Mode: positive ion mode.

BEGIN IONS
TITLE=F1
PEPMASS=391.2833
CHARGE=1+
57.0708 40 C4H9+
69.0705 4
71.0863 36 C5H11+
73.0653 3
85.1017 18 C6H13+
89.0602 100
97.1015 3
107.0704 9 C4H11O3+
133.0858 30
148.9904 6
149.0231 30 C8H5O3+
167.0003 5
177.1117 5
195.1223 22
END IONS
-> Composition C24H39O4+; not identified further. RT = 43.6 min

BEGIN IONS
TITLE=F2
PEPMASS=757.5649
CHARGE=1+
57.0707 31 C4H9+
71.0863 25 C5H11+
73.0653 12 C4H9O+
85.1017 19 C6H13+
87.0445 15 C4H7O2+
89.0602 100 C4H9O2+
117.0907 13 C6H13O2+
133.0858 46 C6H13O3+
177.1122 19 C8H17O4+
299.2929 10
302.0937 6
509.9634 6
699.4945 6
757.5613 7 C39H81O13+ precursor
END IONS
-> C39H81O13+; most likely C39H80O13 as [M+H]+. No structure assigned. RT = 44.8 min.
Possible structures for C39H80O13 [M+H]+ (probability): CCCCCCCCCCCCCCCOCCOCCOCCOCCOCCOCCOCCOCCOCCOCCOCCOCCO (0.44); none of these (0.56)

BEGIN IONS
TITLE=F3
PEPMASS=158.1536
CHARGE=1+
56.9312 7
57.0707 12 C4H9+
92.0130 8
102.0916 31 C5H12NO+
121.1562 7
155.8184 9
158.1537 100 C9H20NO+ precursor
END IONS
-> C9H20NO+; most likely C9H19NO as [M+H]+. No structure assigned. RT = 43.8 min.
Possible structures for C9H19NO [M+H]+ (probability): N,N-dibutylformamide, CCCCN(C=O)CCCC (0.38); N-tert-butyl-2,2-dimethylpropanamide, CC(C)(C)NC(=O)C(C)(C)C (0.06); none of these (0.56)

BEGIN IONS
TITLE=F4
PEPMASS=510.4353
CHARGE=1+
57.0708 31 C4H9+
71.0862 33 C5H11+
85.1018 21 C6H13+
87.0446 7 C4H7O2+
89.0603 100
92.0098 6
92.0148 6
133.0856 49
173.9105 6
177.1120 11
283.1740 31
469.3292 11
493.4099 55 C27H57O7+
510.4323 22 C27H60NO7+ precursor
END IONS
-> C27H60NO7+; most likely C27H56O7 as [M+NH4]+. No structure assigned. Class: Organooxygen compounds. RT = 44.8 min.
Possible structures for C27H56O7 [M+NH4]+ (probability): CCCCCCCCCCCCCCCOCCOCCOCCOCCOCCOCCO (0.57); none of these (0.43)

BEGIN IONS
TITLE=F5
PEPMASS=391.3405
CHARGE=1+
57.0707 66 C4H9+
71.0862 35 C5H11+
72.0896 11
85.1016 18 C6H13+
89.0601 100
90.0635 23
92.0125 9
133.0860 23
134.0889 10
149.0233 33
150.0267 16
151.0968 8 C6H15O4+
195.1227 16 C8H19O5+
196.1264 10
END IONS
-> C22H47O5+; most likely C22H46O5 as [M+H]+. No structure assigned. Class: Organooxygen compounds. RT = 43.9 min.
Possible structures for C22H46O5 [M+H]+ (probability): 2-[2-[2-(2-tetradecoxyethoxy)ethoxy]ethoxy]ethanol, CCCCCCCCCCCCCCOCCOCCOCCOCCO (0.46); none of these (0.54)

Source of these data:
Mass spectrometer: Q Exactive
Run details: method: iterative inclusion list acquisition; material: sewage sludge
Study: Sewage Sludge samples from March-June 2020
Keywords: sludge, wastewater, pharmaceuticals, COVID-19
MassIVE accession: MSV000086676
